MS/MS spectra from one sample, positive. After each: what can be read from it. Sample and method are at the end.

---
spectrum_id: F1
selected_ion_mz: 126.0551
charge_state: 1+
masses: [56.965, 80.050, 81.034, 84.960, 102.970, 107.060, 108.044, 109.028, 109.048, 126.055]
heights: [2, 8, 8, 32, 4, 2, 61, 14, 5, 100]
annotation: [null, "C5H6N+ loss of CH2O2", "C5H5O+ loss of CH3NO", null, null, null, "C6H6NO+ loss of H2O", "C6H5O2+ loss of NH3", null, "C6H8NO2+ (precursor)"]
Annotation: Ion C6H8NO2+, likely [M+H]+ of C6H7NO2; structure open. tR 9.9 min.
Possible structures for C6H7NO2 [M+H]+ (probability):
  4-aminobenzene-1,3-diol, Nc1ccc(O)cc1O 4%
  4-Aminocatechol, Nc1ccc(O)c(O)c1 4%
  3-aminobenzene-1,2-diol, Nc1cccc(O)c1O 4%
  2-aminobenzene-1,3-diol, Nc1c(O)cccc1O 4%
  aminohydroquinone, Nc1cc(O)ccc1O 4%
  something else 80%

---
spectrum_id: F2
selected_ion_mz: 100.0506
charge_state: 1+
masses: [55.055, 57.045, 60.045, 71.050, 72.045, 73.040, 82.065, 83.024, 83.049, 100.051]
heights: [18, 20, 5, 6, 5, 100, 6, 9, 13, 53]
annotation: [null, "C2H5N2+ loss of HNCO", "C2H6NO+ loss of CN2", null, null, "C2H5N2O+ loss of HCN", null, "C3H3N2O+ loss of NH3", null, "C3H6N3O+ (precursor)"]
Annotation: Ion C3H6N3O+, likely [M+H]+ of C3H5N3O; structure open. tR 10.0 min.
Possible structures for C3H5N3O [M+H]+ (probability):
  cyanomethylurea, N#CCNC(N)=O 13%
  5-amino-1H-imidazol-4-ol, Nc1[nH]cnc1O 7%
  N=C1OC(=N)C1N (in silico) 6%
  4-amino-1,3-dihydroimidazol-2-one, Nc1c[nH]c(=O)[nH]1 5%
  2,5-dihydro-1H-1,3,5-triazin-6-one, O=C1NC=NCN1 5%
  something else 64%

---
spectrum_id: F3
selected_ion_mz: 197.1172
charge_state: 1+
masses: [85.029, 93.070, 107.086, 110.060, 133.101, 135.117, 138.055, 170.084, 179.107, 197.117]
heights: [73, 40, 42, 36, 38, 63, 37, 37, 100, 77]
annotation: ["C4H5O2+", "C7H9+", "C8H11+ loss of C3H6O3", null, "C10H13+ loss of CH2O2 + H2O", "C10H15+ loss of CH2O3", null, null, "C11H15O2+ loss of H2O", "C11H17O3+ (precursor)"]
Annotation: Formula only (level 4): ion C11H17O3+; adduct uncertain. tR 10.0 min.

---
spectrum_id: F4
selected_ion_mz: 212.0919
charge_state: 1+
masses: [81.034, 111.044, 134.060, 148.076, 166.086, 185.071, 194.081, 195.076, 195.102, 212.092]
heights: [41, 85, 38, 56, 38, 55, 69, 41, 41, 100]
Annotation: No annotation. tR 10.0 min.

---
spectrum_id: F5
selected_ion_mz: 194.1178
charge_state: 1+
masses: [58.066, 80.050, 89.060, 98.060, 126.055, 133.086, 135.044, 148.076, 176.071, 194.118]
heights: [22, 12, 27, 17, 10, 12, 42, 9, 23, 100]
annotation: ["C3H8N+", "C5H6N+", null, "C5H8NO+ loss of C6H8O", "C6H8NO2+ loss of C5H8", null, "C8H7O2+ loss of C3H9N", "C9H10NO+ loss of C2H6O", null, "C11H16NO2+ (precursor)"]
Annotation: The ion is C11H16NO2+. tR 10.0 min.
Possible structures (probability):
  (3-carboxyphenyl)methyl-trimethylazanium, C[N+](C)(C)Cc1cccc(C(=O)O)c1 as [M]+ 16%
  (4-carboxyphenyl)methyl-trimethylazanium, C[N+](C)(C)Cc1ccc(C(=O)O)cc1 as [M]+ 15%
  1,3-Benzodioxolylbutanamine, CCC(N)Cc1ccc2c(c1)OCO2 as [M+H]+ 8%
  C[N+](C)(C)Cc1ccc2c(c1)OCO2 as [M]+ (in silico) 3%
  something else 58%

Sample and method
Acquired on: Q Exactive
Run type: blank
Method: no injection blank
